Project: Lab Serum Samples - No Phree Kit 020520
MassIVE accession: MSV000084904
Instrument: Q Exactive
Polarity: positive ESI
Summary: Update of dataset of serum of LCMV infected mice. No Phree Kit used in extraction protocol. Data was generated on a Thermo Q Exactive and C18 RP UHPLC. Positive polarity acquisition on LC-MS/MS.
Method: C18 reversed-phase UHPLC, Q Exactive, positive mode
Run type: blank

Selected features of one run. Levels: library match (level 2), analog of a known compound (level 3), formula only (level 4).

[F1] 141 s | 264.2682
264.269; 100 = C18H34N+ (precursor) | 207.133; 4 | 99.081; 4 | 95.086; 6 = C7H11+ | 83.086; 4 = C6H11+ | 82.066; 15 = C5H8N+ | 81.071; 4 = C6H9+ | 67.055; 6 = C5H7+ | 63.026; 3 | 50.939; 3
Call: Composition C18H34N+; not identified further. Estimated probability 0.94.

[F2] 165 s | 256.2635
256.263; 100 = C16H34NO+ (precursor) | 135.099; 2 | 116.107; 4 = C6H14NO+ | 102.092; 10 = C5H12NO+ | 88.076; 14 = C4H10NO+ | 85.102; 2 = C6H13+ | 83.086; 1 = C6H11+ | 76.974; 1 | 74.061; 2 = C3H8NO+ | 71.086; 3 = C5H11+ | 71.050; 2 = C4H7O+ | 69.071; 2 = C5H9+ | 57.087; 1 | 57.071; 6 = C4H9+
Call: Level 2: Palmitamide | C16H33NO | [M+H]+ | CCCCCCCCCCCCCCCC(N)=O The spectrum does not place double bonds or branches. (Lipids and lipid-like molecules / Fatty Acyls)

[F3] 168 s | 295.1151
295.115; 100 = C13H20NaO6+ (precursor) | 237.110; 33 = C11H18NaO4+ (C2H2O2 lost) | 235.132; 8 | 207.099; 14 = C10H16NaO3+ (C3H4O3 lost) | 195.099; 18 | 181.083; 10 = C8H14NaO3+ | 179.068; 8 = C8H12NaO3+ | 176.822; 5 | 123.042; 23 = C5H8NaO2+ | 87.051; 5
Call: Composition C13H20NaO6+; not identified further. Estimated probability 0.96.

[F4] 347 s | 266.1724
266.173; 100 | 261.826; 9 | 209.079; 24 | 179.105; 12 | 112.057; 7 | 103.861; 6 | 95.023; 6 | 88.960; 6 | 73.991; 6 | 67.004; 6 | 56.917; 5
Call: Not annotated.

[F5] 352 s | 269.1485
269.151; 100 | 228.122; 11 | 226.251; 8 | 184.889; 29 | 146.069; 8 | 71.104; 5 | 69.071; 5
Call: No annotation.

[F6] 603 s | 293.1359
293.137; 100 = C14H22NaO5+ (precursor) | 275.126; 11 = C14H20NaO4+ (H2O lost) | 235.095; 13 = C11H16NaO4+ (C3H6O lost) | 231.996; 7 | 164.931; 7 | 161.196; 6
Call: Composition C14H22NaO5+; not identified further. Estimated probability 0.93.

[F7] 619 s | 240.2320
240.232; 100 = C15H30NO+ (precursor) | 197.957; 6 | 177.130; 6 | 123.081; 9 = C8H11O+ | 109.101; 9 = C8H13+ | 102.115; 6 | 83.086; 8 = C6H11+ | 72.097; 6 | 69.071; 11 = C5H9+ | 57.071; 14 = C4H9+ | 55.055; 6 = C4H7+
Call: Composition C15H30NO+; not identified further. Estimated probability 0.94.

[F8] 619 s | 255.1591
255.159; 12 = C14H23O4+ (precursor) | 196.143; 8 | 195.138; 100 = C12H19O2+ (C2H4O2 lost) | 193.160; 4 = C13H21O+ (CH2O3 lost) | 191.144; 4 = C13H19O+ (CH2O2 + H2O lost) | 167.144; 10 = C11H19O+ (C3H4O3 lost) | 151.148; 11 = C11H19+ | 149.133; 10 = C11H17+ | 139.076; 10 = C8H11O2+ | 137.097; 9 = C9H13O+ | 123.042; 4 | 109.101; 18 = C8H13+ | 100.076; 10 | 95.086; 5 = C7H11+ | 86.061; 4 | 83.086; 5 = C6H11+ | 69.071; 5 = C5H9+ | 57.071; 13 = C4H9+
Call: Composition C14H23O4+; not identified further. Estimated probability 0.99.

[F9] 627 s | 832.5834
649.513; 3 | 184.073; 100 = C5H15NO4P+ | 146.982; 13 | 125.000; 5 = C2H6O4P+ | 86.097; 25 = C5H12N+
Call: Ion C48H83NO8P+, likely [M+H]+ of C48H82NO8P; structure open. Likely class: Glycerophospholipids. Estimated probability 0.98.

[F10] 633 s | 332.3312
332.331; 100 = C23H42N+ (precursor) | 261.734; 3 | 240.269; 21 = C16H34N+ (C7H8 lost) | 216.826; 3 | 91.055; 50 = C7H7+ | 58.066; 20 = C3H8N+ | 53.911; 3
Call: Composition C23H42N+; not identified further. Likely class: Benzene and substituted derivatives. Estimated probability 1.00.

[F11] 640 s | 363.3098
264.269; 6 | 195.123; 14 = C8H19O5+ | 184.073; 13 | 177.982; 5 | 151.097; 6 = C6H15O4+ | 133.086; 30 | 112.975; 5 | 109.101; 6 | 107.071; 7 = C4H11O3+ | 89.060; 100 | 85.102; 18 = C6H13+ | 76.873; 4 | 71.086; 17 = C5H11+ | 67.055; 5 | 57.071; 30 = C4H9+ | 56.977; 3
Call: Level 3: C20H42O5 | [M+H]+ | 3,6,9,12-Tetraoxatetracosan-1-ol or isomer | CCCCCCCCCCCCOCCOCCOCCOCCO Chain isomers are possible.

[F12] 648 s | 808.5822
749.513; 5 = C41H75NaO8P+ (C3H9N lost) | 736.368; 5 | 625.517; 19 | 603.535; 7 = C37H72NaO4+ | 402.412; 4 | 252.843; 4 | 185.077; 6 | 184.073; 83 | 146.982; 100 = C2H5NaO4P+ | 125.001; 5 | 109.102; 6 = C8H13+ | 95.086; 8 = C7H11+ | 86.097; 56 = C5H12N+ | 81.070; 10 = C6H9+ | 71.086; 9 = C5H11+ | 71.074; 5 | 67.055; 8 = C5H7+ | 57.071; 8 = C4H9+
Call: Tentative composition C44H84NNaO8P+. Estimated probability 0.52.
